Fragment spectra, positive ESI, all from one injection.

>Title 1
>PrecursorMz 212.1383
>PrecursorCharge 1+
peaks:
99.065 ... 2
125.069 ... 16 C6H9N2O+ (loss of C4H9NO)
130.965 ... 2
138.995 ... 3
165.091 ... 3
166.077 ... 2
167.118 ... 16 C9H15N2O+ (loss of CH3NO)
195.112 ... 100 C10H15N2O2+ (loss of NH3)
196.118 ... 4
197.124 ... 2
212.139 ... 34 C10H18N3O2+ precursor
ID: The ion is C10H18N3O2+. It comes off at 0.5 min.
Structure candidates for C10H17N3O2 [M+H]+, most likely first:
- NCCCC1NC(=O)C2CCCN2C1=O, p=0.28
- not listed, p=0.72

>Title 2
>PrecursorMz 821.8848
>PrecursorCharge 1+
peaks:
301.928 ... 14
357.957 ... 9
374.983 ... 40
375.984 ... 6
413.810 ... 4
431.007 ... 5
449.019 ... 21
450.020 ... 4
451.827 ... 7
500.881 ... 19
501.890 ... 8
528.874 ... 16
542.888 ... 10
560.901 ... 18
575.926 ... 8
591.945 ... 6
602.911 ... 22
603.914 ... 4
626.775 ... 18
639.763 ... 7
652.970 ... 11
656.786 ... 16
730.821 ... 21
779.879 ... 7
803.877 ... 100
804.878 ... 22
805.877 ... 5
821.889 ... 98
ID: Level 3: C19H26I3N3O9 | [M+H]+ | Iohexol or isomer | CC(=O)N(CC(O)CO)c1c(I)c(C(=O)NCC(O)CO)c(I)c(C(=O)NCC(O)CO)c1I. It comes off at 0.7 min.

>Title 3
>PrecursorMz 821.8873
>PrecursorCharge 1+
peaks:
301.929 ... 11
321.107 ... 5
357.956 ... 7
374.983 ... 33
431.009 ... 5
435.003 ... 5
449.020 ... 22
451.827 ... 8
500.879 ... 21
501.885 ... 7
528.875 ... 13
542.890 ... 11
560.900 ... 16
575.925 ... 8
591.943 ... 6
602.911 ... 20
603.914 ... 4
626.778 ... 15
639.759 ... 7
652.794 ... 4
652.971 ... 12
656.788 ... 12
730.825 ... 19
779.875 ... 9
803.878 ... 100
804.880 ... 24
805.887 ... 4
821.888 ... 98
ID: Formula C19H26I3N3O9, ion [M+H]+. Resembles Iohexol (CC(=O)N(CC(O)CO)c1c(I)c(C(=O)NCC(O)CO)c(I)c(C(=O)NCC(O)CO)c1I) but not peak for peak; possibly an isomer. It comes off at 1.3 min.

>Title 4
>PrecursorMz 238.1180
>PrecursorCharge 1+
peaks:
89.056 ... 7
123.115 ... 6 C9H15+
125.071 ... 17 C6H9N2O+
127.090 ... 9
133.084 ... 18
141.070 ... 10
177.115 ... 10
195.035 ... 6
195.113 ... 49 C10H15N2O2+ (loss of HNCO)
196.114 ... 12
210.125 ... 10 C10H16N3O2+ (loss of CO)
223.103 ... 7
230.131 ... 15
233.003 ... 5
238.119 ... 100 C11H16N3O3+ precursor
ID: The ion is C11H16N3O3+. Another ion of the same compound would help confirm this. It comes off at 1.6 min.

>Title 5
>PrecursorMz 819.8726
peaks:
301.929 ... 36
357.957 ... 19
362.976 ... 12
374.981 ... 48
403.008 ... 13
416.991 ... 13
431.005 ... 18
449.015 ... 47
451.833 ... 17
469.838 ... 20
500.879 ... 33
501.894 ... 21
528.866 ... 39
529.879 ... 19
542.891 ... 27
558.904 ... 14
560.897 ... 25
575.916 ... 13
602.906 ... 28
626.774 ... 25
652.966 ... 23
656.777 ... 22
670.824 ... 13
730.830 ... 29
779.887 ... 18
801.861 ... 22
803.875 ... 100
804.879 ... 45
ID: Not annotated. It comes off at 1.7 min.

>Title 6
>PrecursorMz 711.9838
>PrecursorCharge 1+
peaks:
188.057 ... 13
249.104 ... 12
303.103 ... 12
321.109 ... 67
322.105 ... 16
328.947 ... 11
328.996 ... 11
374.979 ... 18
402.967 ... 11
448.014 ... 14
449.013 ... 17
453.001 ... 10
479.995 ... 11
500.876 ... 23
525.059 ... 15
530.836 ... 12
560.903 ... 20
591.941 ... 14
602.909 ... 47
615.118 ... 13
621.969 ... 15
633.955 ... 11
651.975 ... 14 C16H19BrN3O20+ (loss of CHFN2)
675.960 ... 14 C17H16BrFN5O18+ (loss of 2 H2O)
693.969 ... 100 C17H18BrFN5O19+ (loss of H2O)
694.979 ... 29
695.981 ... 10
711.981 ... 10 C17H20BrFN5O20+ precursor
ID: Level 4: C17H19BrFN5O20 | [M+H]+. It comes off at 2.1 min.

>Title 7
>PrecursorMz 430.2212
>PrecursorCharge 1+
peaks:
89.058 ... 3
116.069 ... 40 C5H10NO2+
117.074 ... 2
135.082 ... 2 C9H11O+
151.074 ... 11 C9H11O2+
152.077 ... 2
153.192 ... 2
158.072 ... 2
165.090 ... 8 C10H13O2+
174.070 ... 3
177.090 ... 2 C11H13O2+
183.064 ... 2 C9H11O4+
189.050 ... 2
189.089 ... 13 C12H13O2+
190.091 ... 4
191.101 ... 3
206.115 ... 3 C12H16NO2+
212.092 ... 4 C10H14NO4+
264.120 ... 4 C14H18NO4+
296.156 ... 2
307.123 ... 3
327.163 ... 14
329.176 ... 5 C20H25O4+
339.193 ... 2 C22H27O3+ (loss of C2H5NO3)
370.198 ... 6 C22H28NO4+ (loss of C2H4O2)
412.211 ... 3 C24H30NO5+ (loss of H2O)
428.242 ... 2
430.222 ... 100 C24H32NO6+ precursor
ID: The ion is C24H32NO6+. Likely class: Isoquinolines and derivatives. It comes off at 3.1 min.
Structure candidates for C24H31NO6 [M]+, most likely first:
- COc1ccc(CC2c3cc(OC)c(OC)cc3CC[N+]2(C)CCC(=O)[O-])cc1OC, p=0.51
- not listed, p=0.49

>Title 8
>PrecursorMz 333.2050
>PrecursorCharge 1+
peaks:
83.049 ... 16 C5H7O+
91.051 ... 13
93.071 ... 17 C7H9+
95.083 ... 29
97.064 ... 20 C6H9O+
103.056 ... 13 C8H7+
121.064 ... 100 C8H9O+
123.116 ... 16 C9H15+
129.069 ... 14 C10H9+
131.085 ... 16 C10H11+
133.099 ... 14
145.098 ... 24
149.059 ... 38 C9H9O2+
151.113 ... 17 C10H15O+
167.067 ... 43
169.098 ... 17
171.120 ... 17
177.089 ... 14 C11H13O2+
189.093 ... 15
231.137 ... 14 C15H19O2+
271.169 ... 31 C18H23O2+ (loss of C2H6O2)
299.199 ... 46
315.207 ... 13
316.200 ... 16
317.204 ... 34
331.188 ... 21
331.207 ... 19
333.205 ... 36 C20H29O4+ precursor
ID: The ion is C20H29O4+. It comes off at 4.3 min.

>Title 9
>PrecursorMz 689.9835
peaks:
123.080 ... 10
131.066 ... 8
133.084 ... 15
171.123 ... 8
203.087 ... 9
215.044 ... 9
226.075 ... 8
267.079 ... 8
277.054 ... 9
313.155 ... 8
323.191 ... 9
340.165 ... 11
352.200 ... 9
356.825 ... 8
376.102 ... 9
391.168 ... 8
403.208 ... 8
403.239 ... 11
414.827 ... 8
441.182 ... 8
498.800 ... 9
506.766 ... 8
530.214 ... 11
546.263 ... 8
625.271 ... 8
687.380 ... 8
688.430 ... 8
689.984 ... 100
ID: No annotation. It comes off at 4.5 min.

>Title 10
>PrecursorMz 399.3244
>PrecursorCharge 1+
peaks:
105.070 ... 7 C8H9+
107.084 ... 12 C8H11+
119.083 ... 7
121.101 ... 8 C9H13+
129.076 ... 10
145.101 ... 15 C11H13+
157.095 ... 10
159.114 ... 13
161.134 ... 9 C12H17+
170.931 ... 7
173.096 ... 12 C12H13O+
185.143 ... 7
214.042 ... 8
216.184 ... 10
240.179 ... 8
241.192 ... 12 C18H25+
255.206 ... 8
259.798 ... 8
283.251 ... 7
344.246 ... 8
363.304 ... 10 C27H39+ (loss of 2 H2O)
381.182 ... 9
381.314 ... 100 C27H41O+ (loss of H2O)
382.320 ... 30
397.201 ... 24
397.245 ... 10
397.304 ... 14
399.326 ... 47 C27H43O2+ precursor
ID: The ion is C27H43O2+. Likely class: Steroids and steroid derivatives. It comes off at 4.9 min.
Structure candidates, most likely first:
- Calcitriol, C=C1C(=CC=C2CCCC3(C)C2CCC3C(C)CCCC(C)(C)O)CC(O)CC1O as [M+H-H2O]+, p=0.25
- CC1=C(C=CC2=CCCC3(C)C2CCC3C(C)CCCC(C)C)CC(O)CC1=O as [M+H]+, p=0.15
- Tacalcitol, C=C1C(=CC=C2CCCC3(C)C2CCC3C(C)CCC(O)C(C)C)CC(O)CC1O as [M+H-H2O]+, p=0.07
- not listed, p=0.53

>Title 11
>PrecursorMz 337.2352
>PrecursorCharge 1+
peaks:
81.068 ... 15 C6H9+
83.048 ... 7 C5H7O+
83.084 ... 7 C6H11+
93.067 ... 10
109.063 ... 35 C7H9O+
111.078 ... 15
121.065 ... 12 C8H9O+
121.101 ... 12 C9H13+
129.068 ... 10
131.087 ... 8 C10H11+
133.100 ... 19 C10H13+
135.080 ... 21 C9H11O+
135.115 ... 13 C10H15+
137.063 ... 8
145.101 ... 14 C11H13+
167.063 ... 8
175.110 ... 9 C12H15O+
191.146 ... 7
193.093 ... 7
203.134 ... 8
245.193 ... 15
279.060 ... 7
299.202 ... 14
301.212 ... 33
319.226 ... 99 C20H31O3+ (loss of H2O)
320.226 ... 9
335.215 ... 36
337.234 ... 100 C20H33O4+ precursor
ID: The ion is C20H33O4+. It comes off at 5.0 min.

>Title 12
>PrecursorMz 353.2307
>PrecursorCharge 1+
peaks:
81.069 ... 20 C6H9+
109.064 ... 28 C7H9O+
109.099 ... 10
119.086 ... 9 C9H11+
123.077 ... 17
131.085 ... 13 C10H11+
133.098 ... 14
135.081 ... 11 C9H11O+
149.092 ... 17
159.080 ... 23 C11H11O+
159.117 ... 13 C12H15+
167.103 ... 9
195.138 ... 9 C12H19O2+
206.134 ... 9
209.150 ... 9
243.174 ... 12 C17H23O+
251.165 ... 12 C15H23O3+
261.181 ... 25
262.192 ... 10
271.201 ... 10
289.213 ... 13 C19H29O2+ (loss of CH2O2 + H2O)
299.203 ... 16
301.213 ... 12
315.193 ... 9
317.210 ... 100 C20H29O3+ (loss of 2 H2O)
318.214 ... 21
335.220 ... 34 C20H31O4+ (loss of H2O)
336.219 ... 14
ID: The ion is C20H33O5+. It comes off at 5.3 min.

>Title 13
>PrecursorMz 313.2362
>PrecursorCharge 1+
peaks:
81.069 ... 8 C6H9+
93.069 ... 5 C7H9+
95.049 ... 3
95.085 ... 5 C7H11+
113.097 ... 5 C7H13O+
117.073 ... 3
121.099 ... 7 C9H13+
127.074 ... 2
129.068 ... 2
133.097 ... 2
139.112 ... 3
151.110 ... 8 C10H15O+
153.088 ... 3
155.101 ... 2
157.099 ... 2
165.125 ... 10
173.082 ... 2
175.117 ... 2
175.148 ... 2
201.156 ... 2
249.227 ... 2
277.169 ... 2
277.215 ... 35 C18H29O2+ (loss of 2 H2O)
278.217 ... 11
279.224 ... 4
293.208 ... 3
295.224 ... 100 C18H31O3+ (loss of H2O)
296.228 ... 23
ID: Ion C18H33O4+, likely [M+H]+ of C18H32O4; structure open. It comes off at 5.3 min.

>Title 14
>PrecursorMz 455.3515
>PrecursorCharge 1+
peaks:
95.083 ... 8
119.084 ... 14 C9H11+
120.088 ... 6
121.100 ... 8 C9H13+
135.115 ... 12 C10H15+
139.114 ... 7
147.116 ... 11 C11H15+
149.131 ... 11 C11H17+
153.125 ... 6
161.132 ... 8 C12H17+
171.117 ... 9 C13H15+
175.150 ... 13
189.159 ... 6
193.157 ... 6 C13H21O+
201.165 ... 8 C15H21+
207.172 ... 9 C14H23O+
229.159 ... 6 C16H21O+
231.173 ... 10 C16H23O+
233.189 ... 8 C16H25O+
237.162 ... 6 C18H21+
261.179 ... 12
285.219 ... 9 C20H29O+
379.292 ... 7
425.337 ... 8 C29H45O2+ (loss of CH2O)
437.342 ... 38 C30H45O2+ (loss of H2O)
438.343 ... 10
439.362 ... 10
455.352 ... 100 C30H47O3+ precursor
ID: The ion is C30H47O3+. It comes off at 5.4 min.

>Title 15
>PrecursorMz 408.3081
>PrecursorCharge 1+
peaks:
86.097 ... 11
108.085 ... 11
117.070 ... 12 C9H9+
121.101 ... 18 C9H13+
159.120 ... 18
163.104 ... 10
185.136 ... 11
189.161 ... 20 C14H21+
193.164 ... 17
201.164 ... 11 C15H21+
209.129 ... 12
227.166 ... 11 C13H23O3+
243.208 ... 12 C18H27+
245.194 ... 11
261.184 ... 27 C17H25O2+
263.129 ... 11
289.178 ... 18
303.233 ... 10 C20H31O2+
321.248 ... 13
337.250 ... 49 C24H33O+ (loss of H9NO3)
338.249 ... 30 C23H32NO+ (loss of CH10O3)
349.201 ... 10
355.261 ... 100 C24H35O2+ (loss of 2 H2O + NH3)
356.265 ... 22
357.277 ... 76
371.254 ... 10
373.274 ... 87 C24H37O3+ (loss of H2O + NH3)
408.312 ... 77 C24H42NO4+ precursor
ID: The ion is C24H42NO4+. It comes off at 5.5 min.

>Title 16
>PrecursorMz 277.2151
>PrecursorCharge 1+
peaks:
79.055 ... 14 C6H7+
81.070 ... 7 C6H9+
82.107 ... 5
93.068 ... 13 C7H9+
93.937 ... 7
95.085 ... 12 C7H11+
109.101 ... 9 C8H13+
121.101 ... 17 C9H13+
122.106 ... 8
130.079 ... 5
131.082 ... 6
135.115 ... 16 C10H15+
149.131 ... 18 C11H17+
160.973 ... 5
161.133 ... 7 C12H17+
163.141 ... 7
165.052 ... 5
166.054 ... 8
166.133 ... 5
169.096 ... 5
192.144 ... 6
207.135 ... 8
209.150 ... 8
217.170 ... 6
221.115 ... 5
235.170 ... 9 C15H23O2+ (loss of C3H6)
260.204 ... 6
277.214 ... 100 C18H29O2+ precursor
ID: The ion is C18H29O2+. It comes off at 5.6 min.

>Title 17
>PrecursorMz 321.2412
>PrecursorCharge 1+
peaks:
81.069 ... 36 C6H9+
105.069 ... 21 C8H9+
109.101 ... 23 C8H13+
119.083 ... 29
121.102 ... 29 C9H13+
127.076 ... 25 C7H11O2+
131.084 ... 20 C10H11+
137.057 ... 32
145.099 ... 24
149.132 ... 22 C11H17+
163.148 ... 24 C12H19+
185.137 ... 24
191.145 ... 38
191.178 ... 30 C14H23+
197.131 ... 22
217.159 ... 24 C15H21O+
221.154 ... 20 C14H21O2+
249.186 ... 26 C16H25O2+ (loss of C4H8O)
283.205 ... 29
284.211 ... 24
285.220 ... 20 C20H29O+ (loss of 2 H2O)
301.216 ... 69
302.221 ... 28
303.230 ... 100 C20H31O2+ (loss of H2O)
304.234 ... 28
305.240 ... 25
319.225 ... 49
321.243 ... 58 C20H33O3+ precursor
ID: The ion is C20H33O3+. It comes off at 5.7 min.

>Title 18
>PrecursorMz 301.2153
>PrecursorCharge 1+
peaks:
93.069 ... 16 C7H9+
105.068 ... 10 C8H9+
109.100 ... 11 C8H13+
117.069 ... 28 C9H9+
119.086 ... 22 C9H11+
121.100 ... 18 C9H13+
130.074 ... 13
133.097 ... 11
135.115 ... 9
145.100 ... 30 C11H13+
159.113 ... 16
161.122 ... 13
163.146 ... 11
167.088 ... 8
173.129 ... 11
179.108 ... 9 C11H15O2+
181.126 ... 12
185.144 ... 9
187.143 ... 11
191.143 ... 10 C13H19O+
199.145 ... 12
205.159 ... 10 C14H21O+ (loss of C6H8O)
219.139 ... 8 C14H19O2+ (loss of C6H10)
241.158 ... 11 C17H21O+ (loss of C3H8O)
265.193 ... 13 C20H25+ (loss of 2 H2O)
283.202 ... 19 C20H27O+ (loss of H2O)
285.228 ... 11
301.214 ... 100 C20H29O2+ precursor
ID: The ion is C20H29O2+. It comes off at 5.7 min.

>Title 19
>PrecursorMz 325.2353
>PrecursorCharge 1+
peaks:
93.067 ... 4
99.080 ... 7 C6H11O+
100.085 ... 4
109.098 ... 4
123.083 ... 7
125.098 ... 5
137.096 ... 5 C9H13O+
139.163 ... 4
141.124 ... 4
163.107 ... 4
165.126 ... 18 C11H17O+
171.120 ... 4
177.128 ... 5 C12H17O+
181.162 ... 5
191.149 ... 4
207.175 ... 5 C14H23O+
223.172 ... 4
243.218 ... 5
251.234 ... 5 C17H31O+ (loss of C2H2O3)
253.190 ... 4
261.221 ... 12 C18H29O+ (loss of CH2O2 + H2O)
262.221 ... 5
279.237 ... 12
289.216 ... 47 C19H29O2+ (loss of 2 H2O)
290.217 ... 12
307.225 ... 100 C19H31O3+ (loss of H2O)
308.231 ... 29
325.235 ... 5 C19H33O4+ precursor
ID: Ion C19H33O4+, likely [M+H]+ of C19H32O4; structure open. It comes off at 5.8 min.

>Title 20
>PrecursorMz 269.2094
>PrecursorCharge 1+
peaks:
79.051 ... 7
81.068 ... 24 C6H9+
93.068 ... 11 C7H9+
95.084 ... 11 C7H11+
99.074 ... 7
107.084 ... 17 C8H11+
109.100 ... 27 C8H13+
110.107 ... 7
121.081 ... 6
121.100 ... 19 C9H13+
123.116 ... 11 C9H15+
125.095 ... 55 C8H13O+
127.113 ... 7 C8H15O+
135.113 ... 14
141.128 ... 21 C9H17O+
153.091 ... 15 C9H13O2+
153.131 ... 13
155.105 ... 100 C9H15O2+
156.108 ... 25
167.143 ... 7 C11H19O+
205.188 ... 17
223.206 ... 46 C15H27O+ (loss of CH2O2)
224.208 ... 18
233.189 ... 27 C16H25O+ (loss of 2 H2O)
244.731 ... 8
251.201 ... 72 C16H27O2+ (loss of H2O)
252.195 ... 15
269.207 ... 15 C16H29O3+ precursor
ID: The ion is C16H29O3+. It comes off at 5.8 min.

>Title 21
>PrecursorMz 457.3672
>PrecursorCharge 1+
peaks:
95.086 ... 11 C7H11+
109.100 ... 16 C8H13+
111.084 ... 12
123.117 ... 11 C9H15+
133.099 ... 25
135.115 ... 22 C10H15+
149.132 ... 15 C11H17+
159.115 ... 21 C12H15+
163.147 ... 13 C12H19+
175.147 ... 18 C13H19+
177.165 ... 13 C13H21+
189.162 ... 22 C14H21+
191.181 ... 11 C14H23+
193.162 ... 17
195.174 ... 11 C13H23O+
201.164 ... 15 C15H21+
203.180 ... 16 C15H23+
219.177 ... 14
227.186 ... 10
231.174 ... 12 C16H23O+
233.187 ... 11
245.187 ... 18 C17H25O+
247.208 ... 15
263.199 ... 22 C17H27O2+
421.349 ... 30 C30H45O+ (loss of 2 H2O)
439.349 ... 17
440.355 ... 16
457.365 ... 100 C30H49O3+ precursor
ID: The ion is C30H49O3+. It comes off at 5.9 min.

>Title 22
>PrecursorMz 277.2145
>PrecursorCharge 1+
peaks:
79.052 ... 16 C6H7+
81.069 ... 100 C6H9+
83.083 ... 28
95.085 ... 71 C7H11+
107.083 ... 19
109.101 ... 33 C8H13+
113.059 ... 20 C6H9O2+
121.100 ... 25 C9H13+
122.106 ... 15
123.114 ... 22
135.115 ... 20 C10H15+
137.131 ... 38 C10H17+
147.117 ... 15 C11H15+
149.132 ... 34 C11H17+
151.113 ... 28
153.089 ... 19
160.121 ... 12
160.995 ... 13
165.166 ... 11
167.102 ... 15
175.143 ... 12
177.125 ... 13
179.114 ... 18
181.113 ... 23
201.162 ... 29 C15H21+ (loss of C3H8O2)
208.782 ... 16
220.177 ... 14
277.215 ... 61 C18H29O2+ precursor
ID: The ion is C18H29O2+. It comes off at 6.0 min.

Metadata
Organism or sample type: Homo sapiens
MS platform: maXis
Study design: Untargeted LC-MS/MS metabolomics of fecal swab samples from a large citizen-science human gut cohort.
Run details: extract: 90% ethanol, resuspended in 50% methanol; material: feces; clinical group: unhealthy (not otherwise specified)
Data set: AmericanGut3K dataset
